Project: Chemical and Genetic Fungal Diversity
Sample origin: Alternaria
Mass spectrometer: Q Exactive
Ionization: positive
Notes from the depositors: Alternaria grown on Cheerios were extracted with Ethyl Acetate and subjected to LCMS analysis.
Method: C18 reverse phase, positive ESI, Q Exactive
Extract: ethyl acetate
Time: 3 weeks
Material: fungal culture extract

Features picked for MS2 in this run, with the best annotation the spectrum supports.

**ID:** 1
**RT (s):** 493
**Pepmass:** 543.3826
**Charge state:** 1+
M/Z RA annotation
72.0443 15 C3H6NO+
78.0371 11 C2H8NS+
102.0371 20 C4H8NS+
131.0636 18 C5H11N2S+
132.0476 22 C5H10NOS+
149.0741 100 C5H13N2OS+
261.1266 18
265.2524 12 C18H33O+
294.2785 21 C19H36NO+
336.2891 62 C21H38NO2+
348.2865 16
413.3188 96 C23H45N2O2S+
414.3217 13
525.3715 45 C29H53N2O4S+ (H2O lost)
END
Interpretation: Ion C29H55N2O5S+, likely [M+H]+ of C29H54N2O5S; structure open. (p = 0.93).
Ranked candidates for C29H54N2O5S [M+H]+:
- CCCCCCCCC=CCCCCCCCC(=O)SCCNC(=O)CCNC(=O)C(O)C(C)(C)CO (in silico) 0.11
- something else 0.89

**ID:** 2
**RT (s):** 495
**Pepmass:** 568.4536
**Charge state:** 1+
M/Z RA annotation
62.0602 5 C2H8NO+
81.0698 15 C6H9+
84.0807 7 C5H10N+
102.0912 34 C5H12NO+
123.1166 42 C9H15+
168.1380 8 C10H18NO+
169.1415 4
311.2938 47 C20H39O2+
312.2971 5
368.3513 100 C23H46NO2+
369.3546 11
394.3666 4 C25H48NO2+
415.1640 3
568.4557 51 C33H62NO6+ (precursor)
END
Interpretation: Ion C33H62NO6+, likely [M+H]+ of C33H61NO6; structure open. Likely class: Fatty Acyls. (p = 0.96).
Ranked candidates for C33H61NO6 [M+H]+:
- CCCCCCCCCCCCCCCCCC(=O)OCCN1C(C)(C)CC(OC(=O)CCC(=O)O)CC1(C)C (in silico) 0.22
- something else 0.78

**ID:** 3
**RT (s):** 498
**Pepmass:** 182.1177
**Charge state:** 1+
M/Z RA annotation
55.0181 4 C3H3O+
55.0545 3 C4H7+
83.0854 4 C6H11+ (C4H5NO2 lost)
95.0854 4 C7H11+ (C3H5NO2 lost)
97.0647 15 C6H9O+ (C4H7NO lost)
111.0440 5 C6H7O2+ (C4H9N lost)
112.0392 11 C5H6NO2+ (C5H10 lost)
123.0439 6 C7H7O2+ (C3H9N lost)
123.0803 4 C8H11O+ (C2H5NO lost)
126.0548 6 C6H8NO2+ (C4H8 lost)
130.0498 5
142.0497 3
165.0907 5 C10H13O2+ (NH3 lost)
182.1174 100 C10H16NO2+ (precursor)
END
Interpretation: Composition C10H16NO2+; not identified further. (p = 0.96)

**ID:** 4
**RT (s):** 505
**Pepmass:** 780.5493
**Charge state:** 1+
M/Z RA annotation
57.0701 6 C4H9+
67.0543 7 C5H7+
71.0855 6 C5H11+
81.0698 9 C6H9+
86.0963 51 C5H12N+
95.0854 10 C7H11+
146.9815 100 C2H5NaO4P+
184.0731 76
309.2783 8 C20H37O2+
575.5024 10
597.4846 28
598.4879 7
721.4761 19 C39H71NaO8P+ (C3H9N lost)
780.5492 20 C42H80NNaO8P+ (precursor)
END
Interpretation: Ion C42H80NNaO8P+, likely [M+Na]+ of C42H80NO8P; structure open. Likely class: Glycerophospholipids. (p = 0.96)

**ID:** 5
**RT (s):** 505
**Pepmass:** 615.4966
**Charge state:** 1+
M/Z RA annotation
67.0543 36 C5H7+
69.0699 20 C5H9+
81.0698 54 C6H9+
83.0855 16 C6H11+
93.0698 21 C7H9+
95.0854 48 C7H11+
107.0854 19 C8H11+
109.1011 27 C8H13+
121.1011 24
123.1167 17 C9H15+
133.1011 16 C10H13+
135.1167 19 C10H15+
337.2735 22 C21H37O3+
615.4973 100 C39H67O5+ (precursor)
END
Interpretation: Composition C39H67O5+; not identified further. Likely class: Glycerolipids. (p = 0.99)

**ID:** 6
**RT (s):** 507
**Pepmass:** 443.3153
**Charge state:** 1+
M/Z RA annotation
57.0701 24 C4H9+
69.0699 100 C5H9+
81.0698 22 C6H9+
83.0854 38 C6H11+
95.0854 25 C7H11+
109.1010 21 C8H13+
295.2048 19 C21H27O+
313.2151 31 C21H29O2+
341.2103 30 C22H29O3+
379.2990 21 C27H39O+ (CH2O2 + H2O lost)
397.3094 73 C27H41O2+ (CH2O2 lost)
407.2938 29 C28H39O2+ (2 H2O lost)
425.3042 72 C28H41O3+ (H2O lost)
443.3148 66 C28H43O4+ (precursor)
END
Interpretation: Best ion formula, uncertain: C28H43O4+. This ion alone may not settle the call. (p = 0.84)

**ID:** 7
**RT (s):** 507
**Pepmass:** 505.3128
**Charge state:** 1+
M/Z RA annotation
151.0388 3 C8H7O3+
217.0469 11 C10H10NaO4+
221.0781 4 C10H14NaO4+
249.0730 62 C11H14NaO5+
250.0762 4
473.2859 6 C26H42NaO6+ (CH4O lost)
505.3130 100 C27H46NaO7+ (precursor)
END
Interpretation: Ion C27H46NaO7+, likely [M+Na]+ of C27H46O7; structure open. (p = 0.98)

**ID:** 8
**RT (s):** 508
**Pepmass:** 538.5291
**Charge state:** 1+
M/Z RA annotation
127.1116 4 C8H15O+
170.1537 5 C10H20NO+
184.1693 100 C11H22NO+
185.1728 5
338.3410 8 C22H44NO+
538.5300 98 C33H68N3O2+ (precursor)
END
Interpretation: Ion C33H68N3O2+, likely [M+H]+ of C33H67N3O2; structure open. Likely class: Fatty Acyls. (p = 0.96).
Ranked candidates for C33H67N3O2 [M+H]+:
- CCCCCCCCCCCCCCCCCC(=O)NCCCCNCCCNC(=O)CCCCCCC (in silico) 0.18
- something else 0.82

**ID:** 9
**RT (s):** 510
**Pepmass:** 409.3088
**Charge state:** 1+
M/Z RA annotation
57.0701 18 C4H9+
69.0699 100 C5H9+
71.0491 5 C4H7O+
81.0698 6 C6H9+
83.0854 30 C6H11+
95.0854 5 C7H11+
109.1011 5 C8H13+
125.1324 29 C9H17+
171.1165 7 C13H15+
183.1166 7 C14H15+
249.1635 6 C19H21+
265.1584 7 C19H21O+
267.1740 9 C19H23O+
409.3102 23 C28H41O2+ (precursor)
END
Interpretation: Composition C28H41O2+; not identified further. (p = 0.97).
Ranked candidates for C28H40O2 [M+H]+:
- Tricholimbrin C, Cc1c2c(cc3c1CCC1(C)C3C(=O)CC1C(C)C=CC(C)C(C)C)CCC(O)C2 0.08
- Citreoanthrasteroide A, Cc1c2c(cc3c1C(=O)CC1(C)C3CCC1C(C)C=CC(C)C(C)C)CCC(O)C2 0.03
- something else 0.89

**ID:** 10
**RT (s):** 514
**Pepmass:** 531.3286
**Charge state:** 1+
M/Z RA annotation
67.0543 2
81.0698 3 C6H9+
151.0386 3 C8H7O3+
217.0468 12 C10H10NaO4+
221.0781 4 C10H14NaO4+
249.0730 61 C11H14NaO5+
250.0764 3
499.3026 6 C28H44NaO6+ (CH4O lost)
531.3287 100 C29H48NaO7+ (precursor)
END
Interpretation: Ion C29H48NaO7+, likely [M+Na]+ of C29H48O7; structure open. (p = 0.97)

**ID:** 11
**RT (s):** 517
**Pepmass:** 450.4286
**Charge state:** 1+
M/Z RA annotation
84.0807 5 C5H10N+
102.0912 25 C5H12NO+
311.2939 30 C20H39O2+
312.2971 4
368.3515 100 C23H46NO2+ (C6H10 lost)
369.3547 14
450.4337 17 C29H56NO2+ (precursor)
END
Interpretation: Composition C29H56NO2+; not identified further. (p = 0.97)

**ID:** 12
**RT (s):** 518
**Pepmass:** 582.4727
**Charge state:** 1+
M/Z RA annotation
62.0602 5 C2H8NO+
81.0698 14 C6H9+
84.0806 7 C5H10N+
102.0912 32 C5H12NO+
115.0388 8 C5H7O3+
123.1166 35 C9H15+
182.1537 49 C11H20NO+
183.1571 24
184.1709 5
311.2937 46 C20H39O2+
312.2971 5
368.3513 100 C23H46NO2+
369.3546 12
582.4717 45 C34H64NO6+ (precursor)
END
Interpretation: Composition C34H64NO6+; not identified further. (p = 0.93)

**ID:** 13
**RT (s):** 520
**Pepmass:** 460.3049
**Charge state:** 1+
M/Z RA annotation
105.0698 27 C8H9+
119.0854 15 C9H11+
161.1322 100 C12H17+
168.1016 73 C9H14NO2+
180.1017 21 C10H14NO2+
189.1272 20 C13H17O+
194.0810 20 C10H12NO3+
194.1173 36 C11H16NO2+
212.0914 21 C10H14NO4+
261.1844 30 C17H25O2+
382.2732 11 C25H36NO2+ (C2H6O3 lost)
410.2682 20 C26H36NO3+ (CH6O2 lost)
428.2786 58 C26H38NO4+ (CH4O lost)
429.2821 12
END
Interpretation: Composition C27H42NO5+; not identified further. (p = 0.96)

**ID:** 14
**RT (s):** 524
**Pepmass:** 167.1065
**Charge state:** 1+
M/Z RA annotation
79.0542 6 C6H7+ (C4H8O2 lost)
81.0698 8 C6H9+ (C4H6O2 lost)
93.0698 8 C7H9+ (C3H6O2 lost)
97.0647 5 C6H9O+ (C4H6O lost)
107.0854 9 C8H11+ (C2H4O2 lost)
111.0439 4 C6H7O2+ (C4H8 lost)
121.0647 5 C8H9O+ (C2H6O lost)
121.1010 10
125.0596 6 C7H9O2+ (C3H6 lost)
126.0550 4
149.0597 7
149.0962 5 C10H13O+ (H2O lost)
150.0547 5
167.1064 100 C10H15O2+ (precursor)
END
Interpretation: Composition C10H15O2+; not identified further. (p = 1.00)

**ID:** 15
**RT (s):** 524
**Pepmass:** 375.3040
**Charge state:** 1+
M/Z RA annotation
57.0701 9 C4H9+
69.0699 39 C5H9+
81.0698 15 C6H9+
83.0854 12 C6H11+
95.0854 16 C7H11+
102.0912 10
107.0853 8 C8H11+
109.1010 15 C8H13+
123.1166 12 C9H15+
157.1009 10 C12H13+
249.1635 25 C19H21+
250.1704 18 C19H22+•
251.1786 16 C19H23+
375.3033 100 C28H39+ (precursor)
END
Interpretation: Composition C28H39+; not identified further. (p = 1.00)

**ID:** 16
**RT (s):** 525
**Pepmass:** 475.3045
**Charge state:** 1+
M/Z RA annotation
67.0543 45 C5H7+
69.0699 16 C5H9+
81.0698 61 C6H9+
93.0698 19 C7H9+
95.0854 54 C7H11+
99.0440 80 C5H7O2+
109.1011 28 C8H13+
121.0283 100 C7H5O2+
121.1010 16
123.1166 17 C9H15+
139.0388 94 C7H7O3+
177.0544 22 C10H9O3+
263.2368 21 C18H31O+
475.3076 72 C28H43O6+ (precursor)
END
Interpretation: Best ion formula, uncertain: C28H43O6+. (p = 0.78)

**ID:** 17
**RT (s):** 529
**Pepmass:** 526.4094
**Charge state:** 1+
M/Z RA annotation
67.0543 49 C5H7+
81.0698 29 C6H9+
83.0854 17 C6H11+
95.0854 32 C7H11+
109.1010 79 C8H13+
133.1010 100 C10H13+
153.0543 18 C8H9O3+
173.1171 35 C9H17O3+
229.1431 97 C12H21O4+
261.1264 31
270.2788 39 C17H36NO+
283.2626 37 C18H35O2+
337.2730 74 C21H37O3+
491.3721 67 C30H51O5+ (H2O + NH3 lost)
END
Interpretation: Composition C30H56NO6+; not identified further. (p = 0.99)

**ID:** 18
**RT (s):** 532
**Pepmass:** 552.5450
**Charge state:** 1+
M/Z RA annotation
72.0807 3
127.1115 4 C8H15O+
170.1537 7 C10H20NO+
184.1693 100 C11H22NO+
185.1728 5
352.3567 8 C23H46NO+
535.5209 3
552.5468 91 C34H70N3O2+ (precursor)
END
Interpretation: Ion C34H70N3O2+, likely [M+H]+ of C34H69N3O2; structure open. Likely class: Fatty Acyls. (p = 0.97)

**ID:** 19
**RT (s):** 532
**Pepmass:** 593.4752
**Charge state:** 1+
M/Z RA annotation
67.0543 50 C5H7+
71.0855 11 C5H11+
81.0698 81 C6H9+
85.1011 11 C6H13+
95.0854 74 C7H11+
99.0803 13 C6H11O+
109.1011 47 C8H13+
113.0959 13 C7H13O+
121.1010 12
123.1166 34 C9H15+
137.1323 18 C10H17+
147.1166 11 C11H15+
261.2210 15 C18H29O+
279.2314 100 C18H31O2+
END
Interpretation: Composition C36H65O6+; not identified further. (p = 0.99)

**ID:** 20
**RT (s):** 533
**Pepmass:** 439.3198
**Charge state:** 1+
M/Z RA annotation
69.0699 58 C5H9+
81.0698 100 C6H9+
95.0854 81 C7H11+
107.0854 36 C8H11+
109.1011 69 C8H13+
121.1011 45
123.1167 42 C9H15+
135.1167 29 C10H15+
137.1324 24 C10H17+
149.1324 43 C11H17+
165.0908 92 C10H13O2+
205.1222 26 C13H17O2+
351.2676 38 C25H35O+ (C4H8O2 lost)
439.3136 46
END
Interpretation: Composition C29H43O3+; not identified further. Likely class: Prenol lipids. (p = 1.00)

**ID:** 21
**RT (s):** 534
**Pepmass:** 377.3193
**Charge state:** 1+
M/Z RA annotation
57.0701 23 C4H9+
69.0699 100 C5H9+
81.0698 22 C6H9+
83.0854 27 C6H11+
95.0854 11 C7H11+
109.1011 12 C8H13+
125.1323 12 C9H17+
157.1010 24 C12H13+
159.1166 17 C12H15+
183.1167 9 C14H15+
251.1790 18 C19H23+
253.1946 12 C19H25+
293.2259 12 C22H29+ (C6H12 lost)
377.3198 89 C28H41+ (precursor)
END
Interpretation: Composition C28H41+; not identified further. Likely class: Steroids and steroid derivatives. (p = 1.00)

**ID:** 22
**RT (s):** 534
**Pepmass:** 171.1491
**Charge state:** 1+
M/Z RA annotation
55.0545 4 C4H7+
69.0698 3 C5H9+
72.0443 36 C3H6NO+ (C6H13N lost)
83.0854 11 C6H11+ (C3H8N2O lost)
84.0443 9 C4H6NO+ (C5H13N lost)
89.0708 65 C3H9N2O+ (C6H10 lost)
100.1119 4 C6H14N+ (C3H5NO lost)
107.0853 3 C8H11+ (CH8N2O lost)
109.1012 4 C8H13+ (CH6N2O lost)
111.0439 4
130.0498 14
143.0854 3
153.0909 4
171.1489 100 C9H19N2O+ (precursor)
END
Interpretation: Ion C9H19N2O+, likely [M+H]+ of C9H18N2O; structure open. (p = 0.94).
Ranked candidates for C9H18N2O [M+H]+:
- 3-Cyclohexyl-1,1-dimethylurea, CN(C)C(=O)NC1CCCCC1 0.14
- something else 0.86

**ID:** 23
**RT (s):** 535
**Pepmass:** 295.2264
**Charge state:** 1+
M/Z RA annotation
67.0543 42 C5H7+
71.0855 43 C5H11+
81.0698 52 C6H9+
93.0698 41 C7H9+
95.0854 41 C7H11+
97.1012 27 C7H13+
99.0804 44 C6H11O+
107.0854 38 C8H11+
109.1011 32 C8H13+
121.1011 30
135.1166 31 C10H15+
151.1116 53 C10H15O+
179.1428 32 C12H19O+
277.2156 100 C18H29O2+ (H2O lost)
END
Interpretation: Composition C18H31O3+; not identified further. May be an in-source fragment. (p = 1.00)

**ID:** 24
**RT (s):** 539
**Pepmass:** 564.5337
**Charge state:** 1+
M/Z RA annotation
62.0602 41 C2H8NO+
182.1537 30 C11H20NO+
282.2787 50 C18H36NO+
283.2855 4
300.2892 13 C18H38NO2+
308.2942 100 C20H38NO+
309.3004 10
326.3047 28 C20H40NO2+
327.3079 3
END
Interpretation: Ion C36H70NO3+, likely [M+H]+ of C36H69NO3; structure open. Likely class: Fatty Acyls. (p = 0.91).
Ranked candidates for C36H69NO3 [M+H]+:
- N-hexadecanoyl-N-(2-hydroxyethyl)octadec-9-enamide, CCCCCCCCC=CCCCCCCCC(=O)N(CCO)C(=O)CCCCCCCCCCCCCCC 0.19
- CCCCCCCCC=CCCCCCCCC(=O)NCCOC(=O)CCCCCCCCCCCCCCC (in silico) 0.10
- CCCCCCCCC=CCCCCCCCC(=O)OCCNC(=O)CCCCCCCCCCCCCCC (in silico) 0.07
- something else 0.64

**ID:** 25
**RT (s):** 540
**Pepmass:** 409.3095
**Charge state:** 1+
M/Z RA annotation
57.0701 18 C4H9+
69.0699 100 C5H9+
81.0698 9 C6H9+
83.0854 26 C6H11+
95.0854 9 C7H11+
107.0854 10 C8H11+
109.1010 10 C8H13+
133.1010 16 C10H13+
189.0907 45 C12H13O2+
203.1064 9 C13H15O2+
283.1687 11 C19H23O2+
285.1843 33 C19H25O2+
339.2310 11 C23H31O2+ (C5H10 lost)
409.3092 78 C28H41O2+ (precursor)
END
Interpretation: Ion C28H41O2+, likely [M+H]+ of C28H40O2; structure open. Likely class: Steroids and steroid derivatives. (p = 0.82).
Ranked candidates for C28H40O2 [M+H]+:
- ganodesterone, CC(C)C(C)C=CC(C)C1CCC2C3=CC(=O)C4=CC(=O)CCC4(C)C3CCC21C 0.14
- CC(C)C(C)C=CC(C)C1CCC2C3=C(CCC21C)C1(C)CCC(=O)CC1=CC3=O (in silico) 0.10
- something else 0.76

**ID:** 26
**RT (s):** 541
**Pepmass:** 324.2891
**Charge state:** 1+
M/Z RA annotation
62.0602 100 C2H8NO+
67.0543 7 C5H7+
69.0699 5 C5H9+
81.0698 10 C6H9+
83.0854 5 C6H11+
93.0698 3
95.0854 11 C7H11+
97.1011 5 C7H13+
109.1010 6 C8H13+
121.1010 3
284.2945 4
306.2788 4 C20H36NO+ (H2O lost)
307.2607 3
324.2895 18 C20H38NO2+ (precursor)
END
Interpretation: [M+H]+ of NAE 18:2, C20H37NO2. (p = 0.97)

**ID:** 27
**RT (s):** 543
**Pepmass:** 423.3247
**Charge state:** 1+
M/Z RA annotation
69.0699 36 C5H9+
81.0698 39 C6H9+
83.0854 20 C6H11+
95.0854 26 C7H11+
107.0854 14 C8H11+
109.1011 20 C8H13+
123.1166 15 C9H15+
149.1323 17 C11H17+
165.0908 100 C10H13O2+
205.1221 18 C13H17O2+
213.1271 15 C15H17O+
267.1740 24 C19H23O+
321.2209 12 C23H29O+
423.3247 60 C29H43O2+ (precursor)
END
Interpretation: Composition C29H43O2+; not identified further. Likely class: Prenol lipids. (p = 1.00).
Ranked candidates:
- Vatiquinone, CC(C)=CCCC(C)=CCCC(C)=CCCC(C)(O)CCC1=C(C)C(=O)C(C)=C(C)C1=O as [M+H-H2O]+ 0.30
- CC(C)=CCCC(C)=CC=CC(C)=CCCC1(C)CCc2c(C)c(O)c(C)c(C)c2O1 as [M+H]+ 0.10
- something else 0.60

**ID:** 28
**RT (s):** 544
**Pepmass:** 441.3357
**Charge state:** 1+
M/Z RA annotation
69.0699 23 C5H9+
81.0698 72 C6H9+
83.0854 10 C6H11+
93.0698 16 C7H9+
95.0854 46 C7H11+
107.0854 17 C8H11+
109.1011 39 C8H13+
121.1010 17
123.1166 23 C9H15+
135.1167 18 C10H15+
137.1323 14 C10H17+
149.1323 25 C11H17+
165.0908 100 C10H13O2+
205.1221 18 C13H17O2+
END
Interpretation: Ion C29H45O3+, likely [M+H]+ of C29H44O3; structure open. Likely class: Prenol lipids. (p = 0.82).
Ranked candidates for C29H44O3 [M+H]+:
- Vatiquinone, CC(C)=CCCC(C)=CCCC(C)=CCCC(C)(O)CCC1=C(C)C(=O)C(C)=C(C)C1=O 0.41
- 13'-hydroxy-alpha-tocotrienol, CC(=CCCC(C)=CCCC(C)=CCCC1(C)CCc2c(C)c(O)c(C)c(C)c2O1)CO 0.13
- CC(C)=CCCC(C)=CCCC(C)=CCCC1(C)CCc2c(CO)c(O)c(C)c(C)c2O1 0.06
- something else 0.40

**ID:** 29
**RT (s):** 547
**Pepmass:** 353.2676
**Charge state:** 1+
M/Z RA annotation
67.0543 33 C5H7+
81.0698 51 C6H9+
88.0756 20
93.0698 24 C7H9+
95.0854 45 C7H11+
107.0854 25 C8H11+
109.1011 30 C8H13+
121.1010 30
123.1167 20 C9H15+
135.1167 29 C10H15+
149.1322 24 C11H17+
243.2104 32 C18H27+
261.2209 100 C18H29O+ (C3H8O3 lost)
353.2690 24 C21H37O4+ (precursor)
END
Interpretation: Composition C21H37O4+; not identified further. Likely class: Fatty Acyls. (p = 1.00)

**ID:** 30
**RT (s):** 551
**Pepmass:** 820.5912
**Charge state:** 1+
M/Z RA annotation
81.0698 8 C6H9+
95.0854 11 C7H11+
107.0854 9 C8H11+
109.1010 8 C8H13+
121.1010 8
135.1167 10 C10H15+
184.0731 16 C9H12O4+•
199.1317 8 C11H19O3+
231.1377 8 C15H19O2+
283.2626 8 C18H35O2+
349.2518 12 C25H33O+
367.2622 32 C25H35O2+
385.2729 100 C25H37O3+
386.2763 15
END
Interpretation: Ion C47H82NO10+, likely [M+NH4]+ of C47H78O10; structure open. (p = 0.92)

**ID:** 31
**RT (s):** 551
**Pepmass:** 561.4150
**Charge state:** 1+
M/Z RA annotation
67.0543 60 C5H7+
79.0541 50 C6H7+
81.0698 69 C6H9+
91.0541 32 C7H7+
93.0698 68 C7H9+
95.0854 60 C7H11+
105.0698 31 C8H9+
107.0854 26 C8H11+
147.1166 52 C11H15+
171.1165 36 C13H15+
207.1376 32 C13H19O2+
281.1742 61 C16H25O4+
337.2729 38 C21H37O3+
543.4042 100 C34H55O5+ (H2O lost)
END
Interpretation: Composition C34H57O6+; not identified further. (p = 0.98)

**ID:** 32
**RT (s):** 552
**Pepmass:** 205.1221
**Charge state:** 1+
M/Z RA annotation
69.0699 18 C5H9+
81.0698 33 C6H9+
83.0855 12 C6H11+
93.0698 24 C7H9+
95.0854 46 C7H11+
107.0854 35 C8H11+ (C5H6O2 lost)
109.1011 47 C8H13+ (C5H4O2 lost)
121.1010 95
123.1166 29 C9H15+ (C4H2O2 lost)
135.1167 52 C10H15+ (C3H2O2 lost)
149.1323 71 C11H17+ (C2O2 lost)
163.1482 12
188.0340 18
205.1220 100 C13H17O2+ (precursor)
END
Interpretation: Composition C13H17O2+; not identified further. (p = 0.99)

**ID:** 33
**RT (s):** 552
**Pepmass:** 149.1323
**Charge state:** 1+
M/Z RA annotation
55.0545 3 C4H7+ (C7H10 lost)
67.0543 2 C5H7+ (C6H10 lost)
69.0699 7 C5H9+ (C6H8 lost)
79.0542 5 C6H7+ (C5H10 lost)
81.0698 17 C6H9+ (C5H8 lost)
91.0540 2 C7H7+ (C4H10 lost)
93.0698 47 C7H9+ (C4H8 lost)
94.0731 2
95.0853 2 C7H11+ (C4H6 lost)
105.0334 3
107.0854 34 C8H11+ (C3H6 lost)
121.1010 21
122.1042 2
149.1323 100 C11H17+ (precursor)
END
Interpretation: Composition C11H17+; not identified further. (p = 1.00) Possibly an in-source product of 32.
